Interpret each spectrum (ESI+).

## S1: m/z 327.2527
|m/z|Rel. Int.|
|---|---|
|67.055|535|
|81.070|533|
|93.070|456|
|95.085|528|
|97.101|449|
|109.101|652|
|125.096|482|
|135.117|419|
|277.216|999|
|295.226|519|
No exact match. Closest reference: FA 18:1;O methyl ester ([M+H-H2O]+ 295.2632), shifted by +31.9898 (+O2). 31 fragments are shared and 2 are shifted. Ion formula C19H35O4+. Suggests two more oxygens. The link is tentative. RT 5.1 min.

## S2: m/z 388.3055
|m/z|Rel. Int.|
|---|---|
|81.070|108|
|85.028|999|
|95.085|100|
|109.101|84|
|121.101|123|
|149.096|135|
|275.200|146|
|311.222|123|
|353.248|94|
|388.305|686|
[M+H]+ of CAR 14:0;O, C21H41NO5 (rule-based lipid annotation). RT 4.9 min.

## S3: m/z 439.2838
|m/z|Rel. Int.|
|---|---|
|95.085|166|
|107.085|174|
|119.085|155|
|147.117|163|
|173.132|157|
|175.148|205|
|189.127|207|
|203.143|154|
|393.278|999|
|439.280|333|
The ion is C28H39O4+. RT 4.6 min.

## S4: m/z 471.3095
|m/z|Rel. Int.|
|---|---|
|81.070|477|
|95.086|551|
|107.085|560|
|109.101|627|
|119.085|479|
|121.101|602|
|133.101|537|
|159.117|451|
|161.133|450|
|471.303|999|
Level 3: related to the [M+H]+ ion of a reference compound, CC1(C(=O)O)CCC2(C)CCC3(C)C(=C2C1)CC(=O)C1C2(C)CCC(=O)C(C)(C)C2CCC13C, with +O -CH2 (+1.9793 Da). (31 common, 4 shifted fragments) Formula C29H42O5, [M+H]+. Treat the relationship as a lead only. RT 4.6 min.

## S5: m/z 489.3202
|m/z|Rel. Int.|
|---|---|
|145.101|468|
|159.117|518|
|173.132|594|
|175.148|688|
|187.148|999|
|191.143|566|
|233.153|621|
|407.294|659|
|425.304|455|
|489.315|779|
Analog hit: Arjungenin | CC1(C)CCC2(C(=O)O)CCC3(C)C(=CCC4C5(C)CC(O)C(O)C(C)(CO)C5CCC43C)C2C1O | [M+H-H2O]+ | delta +1.9793 | +O -CH2. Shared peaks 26, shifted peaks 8. That gives C29H45O6+. The formula is firmer than the structure. RT 4.5 min.

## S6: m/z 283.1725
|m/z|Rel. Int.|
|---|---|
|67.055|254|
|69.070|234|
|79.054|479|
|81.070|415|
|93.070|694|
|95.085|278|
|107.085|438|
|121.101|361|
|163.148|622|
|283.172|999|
The ion is C16H27O2S+. This ion alone may not settle the call. RT 4.9 min.

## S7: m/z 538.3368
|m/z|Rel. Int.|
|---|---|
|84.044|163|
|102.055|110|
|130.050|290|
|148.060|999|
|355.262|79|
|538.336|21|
Ion C29H48NO8+, likely [M+H]+ of C29H47NO8; structure open. Class: Steroids and steroid derivatives. RT 4.5 min.

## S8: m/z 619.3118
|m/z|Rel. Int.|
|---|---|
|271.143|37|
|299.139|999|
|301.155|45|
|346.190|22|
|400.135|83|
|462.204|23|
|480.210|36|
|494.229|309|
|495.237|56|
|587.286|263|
Ion C34H43N4O7+, likely [M+H]+ of C34H42N4O7; structure open. Class: Tetrapyrroles and derivatives. RT 4.7 min.
Chance of each structure for C34H42N4O7 [M+H]+: CCC1=C(C)C(C=c2[nH]c(=Cc3[nH]c(C=C4NC(=O)C(C)C4C(C)OC)c(C)c3CCC(=O)O)c(CCC(=O)O)c2C)=NC1=O (40%); something else (60%)

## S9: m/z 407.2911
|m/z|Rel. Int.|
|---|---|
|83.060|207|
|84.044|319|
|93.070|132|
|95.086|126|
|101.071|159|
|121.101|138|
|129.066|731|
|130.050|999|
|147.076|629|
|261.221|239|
[M+H]+ of FA 18:3 amide of glutamine, C23H38N2O4; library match, given at the level the spectrum supports. Double-bond position and branching are not determined. (N-acyl amide). RT 5.3 min.

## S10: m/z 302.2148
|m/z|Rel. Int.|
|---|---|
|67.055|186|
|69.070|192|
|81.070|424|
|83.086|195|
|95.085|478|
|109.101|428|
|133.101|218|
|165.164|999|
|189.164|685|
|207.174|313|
Ion formula probably C16H32NO2S+. RT 5.2 min.

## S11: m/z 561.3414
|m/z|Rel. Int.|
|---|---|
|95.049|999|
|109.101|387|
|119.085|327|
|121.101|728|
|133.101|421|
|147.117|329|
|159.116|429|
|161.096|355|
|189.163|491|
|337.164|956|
The ion is C32H49O8+. RT 5.3 min.

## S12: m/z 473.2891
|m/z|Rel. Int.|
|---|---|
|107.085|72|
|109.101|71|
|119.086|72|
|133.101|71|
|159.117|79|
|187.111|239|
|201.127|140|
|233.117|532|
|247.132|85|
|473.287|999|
The ion is C28H41O6+. RT 4.5 min.

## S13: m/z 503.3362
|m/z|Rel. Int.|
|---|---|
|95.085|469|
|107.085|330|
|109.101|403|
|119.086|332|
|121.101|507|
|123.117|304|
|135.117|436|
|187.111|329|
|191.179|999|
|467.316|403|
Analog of Platanic acid (CC(=O)C1CCC2(C(=O)O)CCC3(C)C(CCC4C5(C)CCC(O)C(C)(C)C5CCC43C)C12); mass difference +43.9898, +CO2. 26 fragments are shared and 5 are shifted. That gives C30H46O6 ([M+H]+). The scaffold is a hypothesis. RT 5.0 min.

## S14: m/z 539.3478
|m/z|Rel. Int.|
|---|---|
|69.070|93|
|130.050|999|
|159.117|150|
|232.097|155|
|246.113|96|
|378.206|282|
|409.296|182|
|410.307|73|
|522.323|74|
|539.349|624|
The ion is C32H47N2O5+. RT 5.1 min.

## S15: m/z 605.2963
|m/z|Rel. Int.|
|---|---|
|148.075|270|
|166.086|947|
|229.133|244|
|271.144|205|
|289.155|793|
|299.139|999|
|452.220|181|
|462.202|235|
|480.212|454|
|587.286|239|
Ion C33H41N4O7+, likely [M+H]+ of C33H40N4O7; structure open. Class: Tetrapyrroles and derivatives. RT 4.4 min.

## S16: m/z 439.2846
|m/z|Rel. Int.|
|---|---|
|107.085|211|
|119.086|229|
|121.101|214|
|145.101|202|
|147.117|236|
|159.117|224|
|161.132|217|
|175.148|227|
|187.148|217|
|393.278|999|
Ion C28H39O4+, likely [M+H]+ of C28H38O4; structure open. RT 5.0 min.

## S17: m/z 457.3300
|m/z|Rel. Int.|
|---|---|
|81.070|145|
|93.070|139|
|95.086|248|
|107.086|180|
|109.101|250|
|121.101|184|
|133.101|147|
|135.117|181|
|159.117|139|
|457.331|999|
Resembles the [M+H]+ spectrum of a known compound (CC(=CCCC(C)C1CCC2(C)C3=CCC4C(C)(C)C(=O)CCC4(C)C3CCC12C)C(=O)O, m/z 455.3520); the precursor differs by +O -CH2. 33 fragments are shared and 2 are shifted. Likely C29H44O4, observed as [M+H]+. The scaffold is a hypothesis. RT 5.1 min.

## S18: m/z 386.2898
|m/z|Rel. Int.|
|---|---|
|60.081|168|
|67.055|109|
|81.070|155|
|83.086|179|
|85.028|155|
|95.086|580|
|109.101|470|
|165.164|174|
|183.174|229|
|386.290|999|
The ion is C21H40NO5+. RT 5.2 min.

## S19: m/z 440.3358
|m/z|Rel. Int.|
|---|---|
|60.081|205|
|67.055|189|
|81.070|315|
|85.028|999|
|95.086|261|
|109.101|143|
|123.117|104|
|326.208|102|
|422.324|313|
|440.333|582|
Level 3: CAR 18:2;O | C25H45NO5 | [M+H]+. RT 5.3 min.

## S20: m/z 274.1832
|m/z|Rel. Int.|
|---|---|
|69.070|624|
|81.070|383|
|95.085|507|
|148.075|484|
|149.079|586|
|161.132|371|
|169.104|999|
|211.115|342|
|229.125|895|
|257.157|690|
The ion is C14H28NO2S+. RT 4.5 min.

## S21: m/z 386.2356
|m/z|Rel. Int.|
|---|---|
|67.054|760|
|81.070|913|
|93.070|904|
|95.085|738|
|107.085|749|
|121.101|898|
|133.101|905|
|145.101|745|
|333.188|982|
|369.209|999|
The ion is C20H36NO4S+. RT 4.6 min.

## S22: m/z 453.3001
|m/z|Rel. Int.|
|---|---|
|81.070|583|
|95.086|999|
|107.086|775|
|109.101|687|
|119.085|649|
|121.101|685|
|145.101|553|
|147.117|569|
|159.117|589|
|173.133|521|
Ion formula probably C29H41O4+. RT 5.3 min.

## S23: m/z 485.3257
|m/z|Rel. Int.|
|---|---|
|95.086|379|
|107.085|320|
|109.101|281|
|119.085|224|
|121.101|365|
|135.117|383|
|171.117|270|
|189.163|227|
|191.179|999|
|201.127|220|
Ion C30H45O5+, likely [M+H]+ of C30H44O5; structure open. Class: Prenol lipids. RT 5.0 min.

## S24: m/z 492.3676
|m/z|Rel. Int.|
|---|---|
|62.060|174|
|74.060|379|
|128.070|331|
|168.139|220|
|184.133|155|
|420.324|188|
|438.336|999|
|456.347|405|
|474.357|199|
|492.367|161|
The ion is C29H50NO5+. Class: Steroids and steroid derivatives. RT 4.7 min.

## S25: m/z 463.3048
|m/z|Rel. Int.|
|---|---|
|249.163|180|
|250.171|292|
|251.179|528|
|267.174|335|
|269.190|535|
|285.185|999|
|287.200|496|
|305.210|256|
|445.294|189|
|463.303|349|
The ion is C27H43O6+. RT 4.5 min.

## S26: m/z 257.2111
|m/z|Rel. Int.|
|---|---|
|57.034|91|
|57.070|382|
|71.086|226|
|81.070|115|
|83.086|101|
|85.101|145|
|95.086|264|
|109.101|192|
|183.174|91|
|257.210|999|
The ion is C15H29O3+. Class: Glycerolipids. RT 5.1 min.

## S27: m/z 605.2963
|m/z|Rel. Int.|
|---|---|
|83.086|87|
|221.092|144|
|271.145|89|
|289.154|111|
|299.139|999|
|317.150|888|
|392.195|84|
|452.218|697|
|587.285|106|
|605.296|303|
Ion C33H41N4O7+, likely [M+H]+ of C33H40N4O7; structure open. Class: Tetrapyrroles and derivatives. RT 5.3 min.
Chance of each structure for C33H40N4O7 [M+H]+: Phycoviolobilin, CCC1=C(C)C(=CC2=NC(=Cc3[nH]c(CC4NC(=O)C(C)=C4C(C)O)c(C)c3CCC(=O)O)C(CCC(=O)O)=C2C)NC1=O (6%); C=CC1=C(C)C(Cc2[nH]c(Cc3[nH]c(C=C4NC(=O)C(C)C4C=CO)c(C)c3CCC(=O)O)c(CCC(=O)O)c2C)NC1=O (5%); something else (89%)

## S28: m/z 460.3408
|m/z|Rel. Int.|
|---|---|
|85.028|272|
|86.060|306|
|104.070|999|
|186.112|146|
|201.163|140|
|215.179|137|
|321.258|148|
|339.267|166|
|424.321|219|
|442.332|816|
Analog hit: Ser-CDCA | CC(CCC(=O)NC(CO)C(=O)O)C1CCC2C3C(O)CC4CC(O)CCC4(C)C3CCC12C | [M+H-H2O]+ | delta -1.9793 | +CH2 -O. (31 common, 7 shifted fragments) Ion formula C28H46NO4+. The link is tentative. RT 5.2 min.

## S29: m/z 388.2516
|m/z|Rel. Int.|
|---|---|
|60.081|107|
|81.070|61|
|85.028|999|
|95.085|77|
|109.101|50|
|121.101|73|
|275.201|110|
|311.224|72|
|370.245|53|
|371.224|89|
Ion formula probably C20H38NO4S+. This ion alone may not settle the call. RT 4.8 min.

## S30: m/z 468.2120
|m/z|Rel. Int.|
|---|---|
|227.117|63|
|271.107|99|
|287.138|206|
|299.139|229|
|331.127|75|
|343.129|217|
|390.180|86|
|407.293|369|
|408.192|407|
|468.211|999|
Ion C25H30N3O6+, likely [M+H]+ of C25H29N3O6; structure open. Class: Tetrapyrroles and derivatives. RT 4.5 min.
Chance of each structure for C25H29N3O6 [M+H]+: CCC1=C(C)C(=Cc2[nH]c(C=C3NC(=O)C(C)=C3CCC(=O)O)c(CCC(=O)O)c2C)NC1=O (in silico) (10%); CCC1=C(C)C(=O)NC1=Cc1[nH]c(C=C2NC(=O)C(C)=C2CCC(=O)O)c(CCC(=O)O)c1C (in silico) (3%); something else (87%)

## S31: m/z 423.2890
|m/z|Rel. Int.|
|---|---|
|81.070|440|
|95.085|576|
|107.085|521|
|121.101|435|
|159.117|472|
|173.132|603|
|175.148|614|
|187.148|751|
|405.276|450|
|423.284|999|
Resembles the [M+H-H2O]+ spectrum of enoxolone (CC1(C(=O)O)CCC2(C)CCC3(C)C(=CC(=O)C4C5(C)CCC(O)C(C)(C)C5CCC43C)C2C1, m/z 453.3363); the precursor differs by -C2H6. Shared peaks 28, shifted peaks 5. That gives C28H39O3+. The scaffold is a hypothesis. RT 4.9 min.

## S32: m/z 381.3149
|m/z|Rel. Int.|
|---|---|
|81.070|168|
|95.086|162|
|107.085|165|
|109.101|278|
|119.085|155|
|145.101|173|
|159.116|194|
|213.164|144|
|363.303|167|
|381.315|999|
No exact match. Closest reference: 7alpha-Hydroxycholesterol, CC(C)CCCC(C)C1CCC2C3C(O)C=C4CC(O)CCC4(C)C3CCC12C ([M+H-H2O]+ 385.3465), shifted by -4.0313 (-H4). (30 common, 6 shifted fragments) That gives C27H41O+. The link is tentative. RT 5.1 min.

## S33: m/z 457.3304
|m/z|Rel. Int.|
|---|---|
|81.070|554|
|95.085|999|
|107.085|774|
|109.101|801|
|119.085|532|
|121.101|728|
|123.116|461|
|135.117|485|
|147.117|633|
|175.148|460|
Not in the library, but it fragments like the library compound (CC(=CCCC(C)C1CCC2(C)C3=CCC4C(C)(C)C(=O)CCC4(C)C3CCC12C)C(=O)O) offset by +1.9793 = +O -CH2. 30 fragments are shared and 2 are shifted. So [M+H]+ of C29H44O4. The formula is firmer than the structure. RT 4.8 min.

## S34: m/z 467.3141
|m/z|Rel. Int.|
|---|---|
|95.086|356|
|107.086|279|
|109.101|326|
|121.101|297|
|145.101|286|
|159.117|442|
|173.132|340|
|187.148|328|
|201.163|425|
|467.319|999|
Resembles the [M+H-H2O]+ spectrum of Asiatic Acid (CC1CCC2(C(=O)O)CCC3(C)C(=CCC4C5(C)CC(O)C(O)C(C)(CO)C5CCC43C)C2C1C, m/z 471.3469); the precursor differs by -H4. (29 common, 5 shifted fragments) Ion formula C30H43O4+. Treat the relationship as a lead only. RT 4.5 min.

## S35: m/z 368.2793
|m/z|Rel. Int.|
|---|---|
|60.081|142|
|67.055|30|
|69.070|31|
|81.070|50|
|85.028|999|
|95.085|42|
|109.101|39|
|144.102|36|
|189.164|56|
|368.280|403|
Lipid: CAR 14:2 (C21H37NO4, [M+H]+). RT 5.4 min.

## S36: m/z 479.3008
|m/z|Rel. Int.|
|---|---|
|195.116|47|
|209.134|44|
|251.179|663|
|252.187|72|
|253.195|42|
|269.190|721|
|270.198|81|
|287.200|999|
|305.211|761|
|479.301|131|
Ion C27H43O7+, likely [M+H]+ of C27H42O7; structure open. Class: Steroids and steroid derivatives. RT 5.1 min.

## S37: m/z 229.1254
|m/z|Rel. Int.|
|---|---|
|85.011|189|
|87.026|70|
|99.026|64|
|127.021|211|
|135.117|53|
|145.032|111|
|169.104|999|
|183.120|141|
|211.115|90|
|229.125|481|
The ion is C12H21O2S+. RT 4.5 min.

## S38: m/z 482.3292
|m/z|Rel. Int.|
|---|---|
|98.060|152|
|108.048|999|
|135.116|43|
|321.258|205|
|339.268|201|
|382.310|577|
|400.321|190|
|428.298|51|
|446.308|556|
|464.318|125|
Ion C27H48NO4S+, likely [M+H]+ of C27H47NO4S; structure open. Class: Steroids and steroid derivatives. RT 5.0 min.
Chance of each structure for C27H47NO4S [M+H]+: CC(CCC(=O)NCCS(C)=O)C1CCC2C3C(O)CC4CC(O)CCC4(C)C3CCC12C (27%); CC(CCC(=O)NCCS(C)=O)C1CCC2C3CCC4CC(O)CCC4(C)C3CC(O)C12C (11%); CC(CCC(=O)NCCS(C)=O)C1CCC2C3CC(O)C4CC(O)CCC4(C)C3CCC12C (in silico) (6%); something else (56%)

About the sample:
Source given for the study: environmental samples
Mass spectrometer: Q Exactive
Method: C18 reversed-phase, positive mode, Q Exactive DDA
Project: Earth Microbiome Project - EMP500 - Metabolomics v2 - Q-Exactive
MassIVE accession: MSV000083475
